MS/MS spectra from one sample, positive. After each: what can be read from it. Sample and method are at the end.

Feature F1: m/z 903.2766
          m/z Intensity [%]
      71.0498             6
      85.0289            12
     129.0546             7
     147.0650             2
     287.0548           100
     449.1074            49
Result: [M+H]+ of C39H50O24; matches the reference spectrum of C1(Oc2cc(O)c3c(=O)c(OC4OC(COC5OC(C)C(O)C(O)C5O)C(O)C(O)C4O)c(-c4ccc(O)cc4)oc3c2)OC(CO)C(O)C(O)C1OC1OC(C)C(O)C(O)C1O. Stereochemistry is not determined. Belongs to Flavonoids. RT 116 s.
Peaks:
- m/z 71.0498 C4H7O+
- m/z 85.0289 C4H5O2+
- m/z 129.0546 C6H9O3+
- m/z 147.0650 C6H11O4+
- m/z 287.0548 C15H11O6+
- m/z 449.1074 C21H21O11+

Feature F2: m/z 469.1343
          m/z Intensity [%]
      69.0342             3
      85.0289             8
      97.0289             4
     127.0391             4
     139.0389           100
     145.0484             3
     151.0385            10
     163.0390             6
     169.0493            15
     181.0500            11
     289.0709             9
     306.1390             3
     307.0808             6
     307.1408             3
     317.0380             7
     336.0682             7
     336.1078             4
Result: C21H25O12+; most likely C21H24O12 as [M+H]+. No structure assigned. Class: Flavonoids. RT 119 s.
Peaks:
- m/z 85.0289 C4H5O2+
- m/z 139.0389 C7H7O3+
- m/z 151.0385 C8H7O3+
- m/z 163.0390 C9H7O3+
- m/z 169.0493 C8H9O4+
- m/z 181.0500 C9H9O4+
- m/z 289.0709 C15H13O6+
- m/z 307.0808 C15H15O7+

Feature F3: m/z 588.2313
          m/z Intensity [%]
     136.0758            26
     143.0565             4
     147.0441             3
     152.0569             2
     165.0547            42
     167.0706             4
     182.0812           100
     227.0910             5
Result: Unassigned. RT 136 s.

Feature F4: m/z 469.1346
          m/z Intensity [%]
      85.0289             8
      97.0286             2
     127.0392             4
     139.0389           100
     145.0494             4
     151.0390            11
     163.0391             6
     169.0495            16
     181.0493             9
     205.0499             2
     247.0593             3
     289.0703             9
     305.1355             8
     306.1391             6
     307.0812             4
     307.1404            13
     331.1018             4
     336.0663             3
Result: C21H25O12+; most likely C21H24O12 as [M+H]+. No structure assigned. Class: Flavonoids. RT 196 s.
Peaks:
- m/z 85.0289 C4H5O2+
- m/z 139.0389 C7H7O3+
- m/z 151.0390 C8H7O3+
- m/z 163.0391 C9H7O3+
- m/z 169.0495 C8H9O4+
- m/z 181.0493 C9H9O4+
- m/z 289.0703 C15H13O6+
- m/z 307.0812 C15H15O7+

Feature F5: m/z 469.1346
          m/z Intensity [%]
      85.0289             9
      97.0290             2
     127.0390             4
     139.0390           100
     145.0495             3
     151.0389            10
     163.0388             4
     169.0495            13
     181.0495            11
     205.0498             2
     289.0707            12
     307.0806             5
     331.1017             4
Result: C21H25O12+; most likely C21H24O12 as [M+H]+. No structure assigned. Class: Flavonoids. RT 197 s.
Peaks:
- m/z 85.0289 C4H5O2+
- m/z 139.0390 C7H7O3+
- m/z 151.0389 C8H7O3+
- m/z 163.0388 C9H7O3+
- m/z 169.0495 C8H9O4+
- m/z 181.0495 C9H9O4+
- m/z 289.0707 C15H13O6+
- m/z 307.0806 C15H15O7+

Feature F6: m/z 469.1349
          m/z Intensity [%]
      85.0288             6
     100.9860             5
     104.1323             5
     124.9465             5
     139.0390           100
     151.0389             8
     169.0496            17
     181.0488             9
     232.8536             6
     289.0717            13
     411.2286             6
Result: C21H25O12+; most likely C21H24O12 as [M+H]+. No structure assigned. Class: Flavonoids. RT 199 s.
Peaks:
- m/z 85.0288 C4H5O2+
- m/z 100.9860 C3HO4+
- m/z 139.0390 C7H7O3+
- m/z 151.0389 C8H7O3+
- m/z 169.0496 C8H9O4+
- m/z 181.0488 C9H9O4+
- m/z 289.0717 C15H13O6+

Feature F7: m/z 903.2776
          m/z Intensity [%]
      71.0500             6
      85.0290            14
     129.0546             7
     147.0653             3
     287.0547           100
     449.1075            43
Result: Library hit: CC1OC(OCC2OC(Oc3c(-c4ccc(O)cc4)oc4cc(OC5OC(CO)C(O)C(O)C5OC5OC(C)C(O)C(O)C5O)cc(O)c4c3=O)C(O)C(O)C2O)C(O)C(O)C1O; C39H50O24; [M+H]+. Isomers are not excluded. Class: Phenylpropanoids and polyketides > Flavonoids. RT 199 s.
Peaks:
- m/z 85.0290 C4H5O2+
- m/z 129.0546 C6H9O3+
- m/z 147.0653 C6H11O4+
- m/z 287.0547 C15H11O6+
- m/z 449.1075 C21H21O11+

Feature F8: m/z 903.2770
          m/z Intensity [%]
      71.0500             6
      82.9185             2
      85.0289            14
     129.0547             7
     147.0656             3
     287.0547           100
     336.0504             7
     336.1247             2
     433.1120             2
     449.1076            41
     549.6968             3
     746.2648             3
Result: C39H50O24, [M+H]+, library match (level 2). SMILES C1(Oc2c(-c3ccc(O)cc3)oc3cc(OC4OC(CO)C(O)C(O)C4OC4OC(C)C(O)C(O)C4O)cc(O)c3c2=O)OC(COC2OC(C)C(O)C(O)C2O)C(O)C(O)C1O A positional isomer or stereoisomer could give the same spectrum. RT 200 s.
Peaks:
- m/z 85.0289 C4H5O2+
- m/z 129.0547 C6H9O3+
- m/z 147.0656 C6H11O4+
- m/z 287.0547 C15H11O6+
- m/z 449.1076 C21H21O11+

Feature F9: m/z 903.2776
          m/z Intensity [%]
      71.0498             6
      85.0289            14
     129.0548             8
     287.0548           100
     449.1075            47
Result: Level 2: C39H50O24 | [M+H]+ | CC1OC(OCC2OC(Oc3c(-c4ccc(O)cc4)oc4cc(OC5OC(CO)C(O)C(O)C5OC5OC(C)C(O)C(O)C5O)cc(O)c4c3=O)C(O)C(O)C2O)C(O)C(O)C1O No standard was run, so an isomer is possible. RT 201 s.
Peaks:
- m/z 71.0498 C4H7O+
- m/z 85.0289 C4H5O2+
- m/z 129.0548 C6H9O3+
- m/z 287.0548 C15H11O6+
- m/z 449.1075 C21H21O11+

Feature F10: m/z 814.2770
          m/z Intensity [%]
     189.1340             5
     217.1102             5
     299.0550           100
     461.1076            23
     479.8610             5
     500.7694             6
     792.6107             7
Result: Unassigned. RT 202 s.

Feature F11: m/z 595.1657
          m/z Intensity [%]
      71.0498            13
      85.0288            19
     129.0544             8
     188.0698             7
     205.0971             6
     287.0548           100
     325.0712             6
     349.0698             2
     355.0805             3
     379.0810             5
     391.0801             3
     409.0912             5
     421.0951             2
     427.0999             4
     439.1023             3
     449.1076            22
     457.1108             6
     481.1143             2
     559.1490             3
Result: Ion formula C27H31O15+; adduct and structure open. Class: Flavonoids. RT 203 s.
Peaks:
- m/z 71.0498 C4H7O+
- m/z 85.0288 C4H5O2+
- m/z 129.0544 C6H9O3+
- m/z 287.0548 C15H11O6+
- m/z 325.0712 C18H13O6+
- m/z 427.0999 C22H19O9+
- m/z 449.1076 C21H21O11+
- m/z 457.1108 C23H21O10+

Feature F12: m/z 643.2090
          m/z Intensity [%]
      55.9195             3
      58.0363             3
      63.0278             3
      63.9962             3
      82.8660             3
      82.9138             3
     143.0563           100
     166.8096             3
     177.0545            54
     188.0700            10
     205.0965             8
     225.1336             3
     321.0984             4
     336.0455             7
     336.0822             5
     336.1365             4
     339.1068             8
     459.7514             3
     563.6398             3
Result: Unknown. RT 203 s.

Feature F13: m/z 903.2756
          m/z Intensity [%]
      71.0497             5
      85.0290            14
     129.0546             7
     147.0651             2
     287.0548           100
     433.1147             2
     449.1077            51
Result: [M+H]+ of C39H50O24; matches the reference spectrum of CC1OC(OCC2OC(Oc3c(-c4ccc(O)cc4)oc4cc(OC5OC(CO)C(O)C(O)C5OC5OC(C)C(O)C(O)C5O)cc(O)c4c3=O)C(O)C(O)C2O)C(O)C(O)C1O. Isomers are not excluded. RT 203 s.
Peaks:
- m/z 71.0497 C4H7O+
- m/z 85.0290 C4H5O2+
- m/z 129.0546 C6H9O3+
- m/z 147.0651 C6H11O4+
- m/z 287.0548 C15H11O6+
- m/z 449.1077 C21H21O11+

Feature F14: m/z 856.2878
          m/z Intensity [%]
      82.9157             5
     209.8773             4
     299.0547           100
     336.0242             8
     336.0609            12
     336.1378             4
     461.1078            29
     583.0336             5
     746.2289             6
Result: Unassigned. RT 212 s.

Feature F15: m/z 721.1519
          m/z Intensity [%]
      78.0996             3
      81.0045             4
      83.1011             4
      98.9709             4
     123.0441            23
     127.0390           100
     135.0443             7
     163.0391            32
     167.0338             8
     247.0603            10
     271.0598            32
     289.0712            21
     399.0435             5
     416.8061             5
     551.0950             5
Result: No confident match or formula. RT 218 s.

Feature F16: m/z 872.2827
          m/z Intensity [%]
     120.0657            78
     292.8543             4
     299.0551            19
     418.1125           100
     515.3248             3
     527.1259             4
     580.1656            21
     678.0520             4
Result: Unknown. RT 220 s.

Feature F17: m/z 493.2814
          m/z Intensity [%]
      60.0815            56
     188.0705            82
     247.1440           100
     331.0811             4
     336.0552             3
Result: Ion formula C28H37N4O4+; adduct and structure open. RT 220 s.
Peaks:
- m/z 60.0815 C3H10N+
- m/z 188.0705 C11H10NO2+
- m/z 247.1440 C14H19N2O2+

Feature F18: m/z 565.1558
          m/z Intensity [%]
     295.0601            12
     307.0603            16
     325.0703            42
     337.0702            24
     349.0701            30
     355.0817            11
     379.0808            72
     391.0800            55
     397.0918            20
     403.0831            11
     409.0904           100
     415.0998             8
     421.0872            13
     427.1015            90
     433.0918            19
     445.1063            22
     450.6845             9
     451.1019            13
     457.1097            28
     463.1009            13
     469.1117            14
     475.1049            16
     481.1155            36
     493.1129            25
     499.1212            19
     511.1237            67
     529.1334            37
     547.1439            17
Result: Putatively Isoschaftoside (C26H28O14, [M+H]+): O=c1cc(-c2ccc(O)cc2)oc2c(C3OC(CO)C(O)C(O)C3O)c(O)c(C3OCC(O)C(O)C3O)c(O)c12 Ambiguous: Schaftoside (O=c1cc(-c2ccc(O)cc2)oc2c(C3OCC(O)C(O)C3O)c(O)c(C3OC(CO)C(O)C(O)C3O)c(O)c12) fits too. RT 221 s.
Peaks:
- m/z 295.0601 C17H11O5+
- m/z 307.0603 C18H11O5+
- m/z 325.0703 C18H13O6+
- m/z 337.0702 C19H13O6+
- m/z 355.0817 C19H15O7+
- m/z 397.0918 C21H17O8+
- m/z 403.0831 C23H15O7+
- m/z 415.0998 C21H19O9+
- m/z 427.1015 C22H19O9+
- m/z 433.0918 C24H17O8+
- m/z 451.1019 C24H19O9+
- m/z 457.1097 C23H21O10+
- m/z 463.1009 C25H19O9+
- m/z 469.1117 C24H21O10+
- m/z 481.1155 C25H21O10+
- m/z 493.1129 C26H21O10+
- m/z 499.1212 C25H23O11+
- m/z 511.1237 C26H23O11+
- m/z 529.1334 C26H25O12+

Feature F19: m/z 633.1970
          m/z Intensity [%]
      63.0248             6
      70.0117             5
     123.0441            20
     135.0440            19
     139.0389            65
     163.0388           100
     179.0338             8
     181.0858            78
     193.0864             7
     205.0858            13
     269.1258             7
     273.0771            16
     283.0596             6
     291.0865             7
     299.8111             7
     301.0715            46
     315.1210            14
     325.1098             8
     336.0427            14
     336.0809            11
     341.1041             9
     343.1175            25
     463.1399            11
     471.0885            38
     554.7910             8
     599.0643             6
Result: C34H33O12+; most likely C34H32O12 as [M+H]+. No structure assigned. RT 221 s.
Peaks:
- m/z 123.0441 C7H7O2+
- m/z 135.0440 C8H7O2+
- m/z 139.0389 C7H7O3+
- m/z 163.0388 C9H7O3+
- m/z 179.0338 C9H7O4+
- m/z 181.0858 C10H13O3+
- m/z 193.0864 C11H13O3+
- m/z 205.0858 C12H13O3+
- m/z 273.0771 C15H13O5+
- m/z 283.0596 C16H11O5+
- m/z 291.0865 C15H15O6+
- m/z 301.0715 C16H13O6+
- m/z 315.1210 C18H19O5+
- m/z 341.1041 C19H17O6+
- m/z 343.1175 C19H19O6+
- m/z 463.1399 C26H23O8+

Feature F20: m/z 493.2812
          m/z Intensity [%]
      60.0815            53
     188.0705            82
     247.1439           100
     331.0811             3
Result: Ion formula C28H37N4O4+; adduct and structure open. RT 221 s.
Peaks:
- m/z 60.0815 C3H10N+
- m/z 188.0705 C11H10NO2+
- m/z 247.1439 C14H19N2O2+

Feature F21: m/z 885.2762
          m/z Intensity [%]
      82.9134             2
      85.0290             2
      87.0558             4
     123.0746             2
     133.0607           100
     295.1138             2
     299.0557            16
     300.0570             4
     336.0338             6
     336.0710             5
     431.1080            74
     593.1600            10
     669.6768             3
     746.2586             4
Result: No confident match or formula. RT 221 s.

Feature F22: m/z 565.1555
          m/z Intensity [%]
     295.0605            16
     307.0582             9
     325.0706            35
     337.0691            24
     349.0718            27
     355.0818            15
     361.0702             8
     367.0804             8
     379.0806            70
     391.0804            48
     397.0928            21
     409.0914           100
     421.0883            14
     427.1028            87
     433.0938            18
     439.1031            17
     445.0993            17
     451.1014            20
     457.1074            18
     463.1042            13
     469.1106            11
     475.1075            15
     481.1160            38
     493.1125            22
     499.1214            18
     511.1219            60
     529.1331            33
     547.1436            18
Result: Neutral formula C26H28O14 ([M+H]+); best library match Isoschaftoside, SMILES O=c1cc(-c2ccc(O)cc2)oc2c(C3OC(CO)C(O)C(O)C3O)c(O)c(C3OCC(O)C(O)C3O)c(O)c12. The isomer Schaftoside (O=c1cc(-c2ccc(O)cc2)oc2c(C3OCC(O)C(O)C3O)c(O)c(C3OC(CO)C(O)C(O)C3O)c(O)c12) fits about as well. RT 222 s.
Peaks:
- m/z 295.0605 C17H11O5+
- m/z 307.0582 C18H11O5+
- m/z 325.0706 C18H13O6+
- m/z 337.0691 C19H13O6+
- m/z 355.0818 C19H15O7+
- m/z 367.0804 C20H15O7+
- m/z 397.0928 C21H17O8+
- m/z 427.1028 C22H19O9+
- m/z 433.0938 C24H17O8+
- m/z 439.1031 C23H19O9+
- m/z 445.0993 C18H21O13+
- m/z 451.1014 C24H19O9+
- m/z 463.1042 C25H19O9+
- m/z 469.1106 C24H21O10+
- m/z 475.1075 C19H23O14+
- m/z 481.1160 C25H21O10+
- m/z 493.1125 C26H21O10+
- m/z 499.1214 C25H23O11+
- m/z 511.1219 C26H23O11+
- m/z 529.1331 C26H25O12+

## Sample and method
Organism: Wisteria frutescens
Acquired on: Orbitrap Fusion
Setting: botanical garden, adult live plants
Study: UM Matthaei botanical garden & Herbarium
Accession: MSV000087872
